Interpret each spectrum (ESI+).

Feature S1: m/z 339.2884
339.288 100 precursor
133.064 54 C9H9O+
69.070 34 C5H9+
83.085 31 C6H11+
95.085 27 C7H11+
81.070 24 C6H9+
97.101 22 C7H13+
121.101 16
67.054 15 C5H7+
135.117 14 C10H15+
Interpretation: Ion formula C21H39O3+; adduct and structure open. Observed at 8.0 min.

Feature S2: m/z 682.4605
210.148 100 C12H20NO2+
100.112 47 C6H14N+
228.159 46 C12H22NO3+
200.164 20 C11H22NO2+
328.211 13 C17H30NO5+
211.152 7
555.362 6 C29H51N2O8+
455.310 4 C24H43N2O6+
229.162 3
682.462 2 precursor
Interpretation: Enniatin A, C36H63N3O9, [M+H]+, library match (level 2). SMILES CCC(C)C1C(=O)OC(C(C)C)C(=O)N(C)C(C(C)CC)C(=O)OC(C(C)C)C(=O)N(C)C(C(C)CC)C(=O)OC(C(C)C)C(=O)N1C Stereochemistry is not determined. Observed at 8.0 min.

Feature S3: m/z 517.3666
149.074 100 C5H13N2OS+
387.303 98 C21H43N2O2S+
310.273 79 C19H36NO2+
499.355 51 C27H51N2O4S+
107.049 24 C7H7O+
132.048 23 C5H10NOS+
239.236 19 C16H31O+
102.037 19 C4H8NS+
131.063 18 C5H11N2S+
261.126 17
Interpretation: C27H53N2O5S+; most likely C27H52N2O5S as [M+H]+. No structure assigned. Observed at 8.1 min.
Possible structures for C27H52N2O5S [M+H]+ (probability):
- CCCCCCCCCCCCCCCC(=O)SCCNC(=O)CCNC(=O)C(O)C(C)(C)CO (in silico) (0.14)
- CC(C)CCCCCCCCCCCCC(=O)SCCNC(=O)CCNC(=O)C(O)C(C)(C)CO (in silico) (0.03)
- none of these (0.83)

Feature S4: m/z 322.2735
282.279 100
97.101 49 C7H13+
83.085 47 C6H11+
69.070 42 C5H9+
263.236 36 C18H31O+
245.226 29 C18H29+
95.085 29 C7H11+
81.070 27 C6H9+
111.117 27 C8H15+
109.101 21 C8H13+
Interpretation: Ion formula C20H36NO2+; adduct and structure open. Observed at 8.1 min.

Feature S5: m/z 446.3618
69.070 100 C5H9+
83.085 34 C6H11+
411.325 27 C28H43O2+
125.132 26 C9H17+
57.070 19 C4H9+
393.314 18 C28H41O+
383.330 14 C27H43O+
147.117 13 C11H15+
133.101 12 C10H13+
283.241 12 C21H31+
Interpretation: C28H48NO3+; most likely C28H44O3 as [M+NH4]+. No structure assigned. Observed at 8.1 min.
Possible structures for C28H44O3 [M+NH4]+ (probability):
- Ergosterol peroxide, CC(C)C(C)C=CC(C)C1CCC2C1(C)CCC1C23C=CC2(CC(O)CCC12C)OO3 (0.30)
- none of these (0.70)

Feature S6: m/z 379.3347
69.070 100 C5H9+
83.085 31 C6H11+
379.335 26 precursor
132.081 23
57.070 20 C4H9+
145.101 17 C11H13+
159.117 17 C12H15+
125.132 17 C9H17+
91.054 12 C7H7+
253.195 12 C19H25+
Interpretation: Ion formula C28H43+; adduct and structure open. Observed at 8.1 min.
Possible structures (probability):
- Ergosterol, CC(C)C(C)C=CC(C)C1CCC2C3=CC=C4CC(O)CCC4(C)C3CCC21C as [M+H-H2O]+ (0.26)
- CC(C)C(C)C=CC(C)C1CCC2C3C(O)C=C4CC(O)CCC4(C)C3CCC12C as [M+H-2H2O]+ (0.08)
- CC1=C(C=CC2=CCCC3(C)C2CCC3C(C)C=CC(C)C(C)C)CC(O)CC1 as [M+H-H2O]+ (0.04)
- ergosta-7,22-diene-3beta,6beta-diol, CC(C)C(C)C=CC(C)C1CCC2C3=CC(O)C4CC(O)CCC4(C)C3CCC21C as [M+H-2H2O]+ (0.03)
- none of these (0.59)

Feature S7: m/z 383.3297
69.070 100 C5H9+
282.279 63
383.330 41 precursor
133.101 32 C10H13+
83.085 31 C6H11+
149.132 25 C11H17+
57.070 25 C4H9+
145.101 23 C11H13+
365.319 23 C27H41+
224.164 22
Interpretation: Ion formula C27H43O+; adduct and structure open. Observed at 8.1 min.

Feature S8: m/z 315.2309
315.231 100 precursor
69.070 37 C5H9+
149.132 17 C11H17+
83.085 11 C6H11+
107.085 10 C8H11+
93.070 9 C7H9+
121.101 9
95.085 8 C7H11+
57.070 8 C4H9+
81.070 7 C6H9+
Interpretation: Ion formula C21H31O2+; adduct and structure open. Observed at 8.1 min.

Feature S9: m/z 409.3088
71.049 100 C4H7O+
409.310 77 precursor
269.189 24 C19H25O+
211.148 20 C16H19+
69.070 13 C5H9+
123.117 11 C9H15+
95.085 6 C7H11+
81.070 6 C6H9+
83.085 6 C6H11+
391.298 4 C28H39O+
Interpretation: Ion formula C28H41O2+; adduct and structure open. Observed at 8.1 min.

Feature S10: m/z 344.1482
344.148 100 precursor
219.089 86 C12H13NO3+•
220.096 54 C12H14NO3+
204.065 54 C11H10NO3+
241.122 20 C16H17O2+
269.117 19 C17H17O3+
312.122 14 C18H18NO4+
205.072 13 C11H11NO3+•
326.138 12 C19H20NO4+
206.081 9 C11H12NO3+
Interpretation: Ion formula C19H22NO5+; adduct and structure open. Observed at 8.2 min.

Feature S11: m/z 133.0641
133.065 100 precursor
105.070 73 C8H9+
123.080 18
79.054 7 C6H7+
74.023 6
88.039 6
106.073 5
103.054 3 C8H7+
91.054 2
131.085 1
Interpretation: Ion formula C9H9O+; adduct and structure open. Observed at 8.2 min.

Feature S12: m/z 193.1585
193.158 100 precursor
109.065 43 C7H9O+
175.148 41 C13H19+
135.117 28 C10H15+
107.085 17 C8H11+
123.117 16 C9H15+
119.085 15 C9H11+
133.101 14 C10H13+
95.049 12 C6H7O+
93.070 12 C7H9+
Interpretation: Ion formula C13H21O+; adduct and structure open. Observed at 8.3 min.
Possible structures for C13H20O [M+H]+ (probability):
- Ionone, CC(=O)C=CC1C(C)=CCCC1(C)C (0.39)
- pseudoionone, CC(=O)C=CC=C(C)CCC=C(C)C (0.10)
- 7-methyl-4-propan-2-yl-1,3,3a,4,5,7a-hexahydroinden-2-one, CC1=CCC(C(C)C)C2CC(=O)CC12 (0.04)
- none of these (0.47)

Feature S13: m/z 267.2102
267.210 100 precursor
211.148 29 C16H19+
185.132 25 C14H17+
119.085 25 C9H11+
197.132 21 C15H17+
69.070 13 C5H9+
145.101 12 C11H13+
105.070 12 C8H9+
133.101 9 C10H13+
159.117 8 C12H15+
Interpretation: Ion formula C20H27+; adduct and structure open. Observed at 8.3 min.

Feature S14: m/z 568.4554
368.351 100 C23H46NO2+
568.456 59 precursor
311.294 45 C20H39O2+
123.117 40 C9H15+
102.091 30 C5H12NO+
81.070 13 C6H9+
369.354 13
84.081 6 C5H10N+
312.297 5
62.060 5 C2H8NO+
Interpretation: C33H62NO6+; most likely C33H61NO6 as [M+H]+. No structure assigned. Observed at 8.3 min.
Possible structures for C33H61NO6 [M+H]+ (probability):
- CCCCCCCCCCCCCCCCCC(=O)OCCN1C(C)(C)CC(OC(=O)CCC(=O)O)CC1(C)C (in silico) (0.22)
- none of these (0.78)

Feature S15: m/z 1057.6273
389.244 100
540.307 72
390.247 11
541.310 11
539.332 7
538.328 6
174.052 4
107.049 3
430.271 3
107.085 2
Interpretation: No annotation. Observed at 8.3 min.

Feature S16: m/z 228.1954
95.085 100 C7H11+
175.148 67 C13H19+
109.101 63 C8H13+
83.085 44 C6H11+
81.070 41 C6H9+
193.158 30 C13H21O+
97.101 30 C7H13+
67.054 25 C5H7+
69.070 21 C5H9+
133.101 19 C10H13+
Interpretation: Ion formula C13H26NO2+; adduct and structure open. Class: Fatty Acyls. Observed at 8.4 min.

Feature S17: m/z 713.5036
210.148 100 C12H20NO2+
100.112 53 C6H14N+
224.164 49 C13H22NO2+
228.159 47 C12H22NO3+
242.174 23 C13H24NO3+
200.164 18 C11H22NO2+
696.477 15 C37H66N3O9+
342.226 12
569.377 9 C30H53N2O8+
328.211 8 C17H30NO5+
Interpretation: Level 3: related to the [M+NH4]+ ion of a known compound, CCC(C)C1C(=O)OC(C(C)C)C(=O)N(C)C(C(C)C)C(=O)OC(C(C)C)C(=O)N(C)C(C(C)C)C(=O)OC(CC(C)C)C(=O)N1C, with +C2H4 (+28.0313 Da). That gives C37H65N3O9 ([M+NH4]+). Treat the relationship as a lead only. Observed at 8.4 min.

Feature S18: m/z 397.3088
253.195 100 C19H25+
397.309 79 precursor
69.070 55 C5H9+
215.179 36 C16H23+
147.117 34 C11H15+
200.091 28
161.132 28 C12H17+
379.298 24 C27H39O+
283.241 23 C21H31+
168.102 21
Interpretation: Ion formula C27H41O2+; adduct and structure open. Observed at 8.4 min.

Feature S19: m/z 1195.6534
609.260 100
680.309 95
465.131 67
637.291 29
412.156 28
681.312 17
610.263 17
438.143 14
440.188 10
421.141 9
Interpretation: No confident match or formula. Observed at 8.4 min.

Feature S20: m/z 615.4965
615.498 100 precursor
81.070 47 C6H9+
95.085 41 C7H11+
67.054 32 C5H7+
109.101 27 C8H13+
121.101 22
93.070 21 C7H9+
337.273 17 C21H37O3+
69.070 17 C5H9+
107.085 17 C8H11+
Interpretation: Ion formula C39H67O5+; adduct and structure open. Class: Glycerolipids. Observed at 8.4 min.

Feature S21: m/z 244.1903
163.148 100 C12H19+
181.158 82 C12H21O+
83.085 75 C6H11+
97.101 72 C7H13+
81.070 55 C6H9+
69.070 35 C5H9+
121.101 34
95.085 32 C7H11+
107.085 31 C8H11+
55.054 23 C4H7+
Interpretation: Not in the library, but it fragments like Brassylic acid (O=C(O)CCCCCCCCCCCC(=O)O) offset by -0.9840 = +HN -O. Ion C13H26NO3+, neutral C13H25NO3. Most simply O replaced by NH (such as acid to amide), position undetermined. The formula is firmer than the structure. Observed at 8.5 min.

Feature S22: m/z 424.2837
424.284 100 precursor
158.060 44 C10H8NO+
69.070 24 C5H9+
406.276 9
107.049 8 C7H7O+
83.085 7 C6H11+
172.075 5 C11H10NO+
282.148 5 C18H20NO2+
57.070 4 C4H9+
81.070 4 C6H9+
Interpretation: Ion formula C27H38NO3+; adduct and structure open. Observed at 8.5 min.

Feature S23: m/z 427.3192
69.070 100 C5H9+
427.321 80 precursor
83.085 26 C6H11+
57.070 16 C4H9+
409.309 14 C28H41O2+
191.106 13 C12H15O2+
267.174 12 C19H23O+
95.085 11 C7H11+
81.070 11 C6H9+
107.085 10 C8H11+
Interpretation: Level 3: related to the [M+H]+ ion of Ergosterol peroxide, CC(C)C(C)C=CC(C)C1CCC2C1(C)CCC1C23C=CC2(CC(O)CCC12C)OO3, with -H2 (-2.0157 Da). That gives C28H42O3 ([M+H]+). The link is tentative. Observed at 8.5 min.

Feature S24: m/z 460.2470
255.174 100 C18H23O+
173.132 20 C13H17+
254.161 20
460.247 19 precursor
253.158 13 C18H21O+
107.049 12 C7H7O+
256.177 11
227.179 10 C17H23+
213.163 8 C16H21+
312.122 8 C18H18NO4+
Interpretation: Ion formula C29H34NO4+; adduct and structure open. Observed at 8.5 min.

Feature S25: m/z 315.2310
315.231 100 precursor
69.070 32 C5H9+
149.132 14 C11H17+
83.085 9 C6H11+
107.085 8 C8H11+
93.070 8 C7H9+
95.085 7 C7H11+
57.070 7 C4H9+
121.101 6
81.070 5 C6H9+
Interpretation: Ion formula C21H31O2+; adduct and structure open. Observed at 8.5 min.

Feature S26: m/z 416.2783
398.267 100 C25H36NO3+
200.091 92 C9H14NO4+
393.131 37
168.102 26 C9H14NO2+
156.102 26 C8H14NO2+
370.115 24
271.205 23 C19H27O+
214.107 21 C10H16NO4+
309.278 20
380.257 19 C25H34NO2+
Interpretation: C25H38NO4+; most likely C25H37NO4 as [M+H]+. No structure assigned. Observed at 8.6 min.
Possible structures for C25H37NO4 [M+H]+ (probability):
- CC1CC(C)C2C(C=CC(C3(C)OC3C)C2C(=O)C2=C(O)C(C(C)C)N(C)C2=O)C1 (0.26)
- none of these (0.74)

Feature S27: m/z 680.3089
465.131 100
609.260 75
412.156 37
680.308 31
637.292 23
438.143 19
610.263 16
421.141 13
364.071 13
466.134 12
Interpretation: Unassigned. Observed at 8.6 min.

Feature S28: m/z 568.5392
170.154 100 C10H20NO+
568.539 92 precursor
382.367 5 C24H48NO2+
171.157 5
113.096 5 C7H13O+
184.169 3
368.351 3
156.138 3
551.514 3
72.081 2
Interpretation: Formula C34H69N3O3 ([M+H]+), rings plus double bonds: 2. No structure assigned. Observed at 8.6 min.

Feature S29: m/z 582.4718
368.351 100 C23H46NO2+
582.471 44 precursor
311.294 44 C20H39O2+
123.117 35 C9H15+
102.091 31 C5H12NO+
81.070 13 C6H9+
369.354 12
115.039 8 C5H7O3+
84.081 6 C5H10N+
312.297 5
Interpretation: Ion formula C34H64NO6+; adduct and structure open. Observed at 8.7 min.

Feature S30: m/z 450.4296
368.351 100 C23H46NO2+
311.294 30 C20H39O2+
102.091 26 C5H12NO+
369.355 16
450.430 13 precursor
84.081 5 C5H10N+
312.298 4
123.117 1
69.070 1
409.308 1
Interpretation: Ion formula C29H56NO2+; adduct and structure open. Observed at 8.7 min.

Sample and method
Species: Alternaria
Mass spectrometer: Q Exactive
Study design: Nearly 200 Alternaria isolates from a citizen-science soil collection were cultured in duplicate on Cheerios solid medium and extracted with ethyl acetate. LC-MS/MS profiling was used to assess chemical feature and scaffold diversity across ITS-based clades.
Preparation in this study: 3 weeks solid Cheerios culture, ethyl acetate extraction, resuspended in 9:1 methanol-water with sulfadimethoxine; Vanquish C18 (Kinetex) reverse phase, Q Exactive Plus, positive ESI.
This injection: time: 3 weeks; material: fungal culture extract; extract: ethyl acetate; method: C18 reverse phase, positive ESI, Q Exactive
Study: Chemical and Genetic Fungal Diversity
Repository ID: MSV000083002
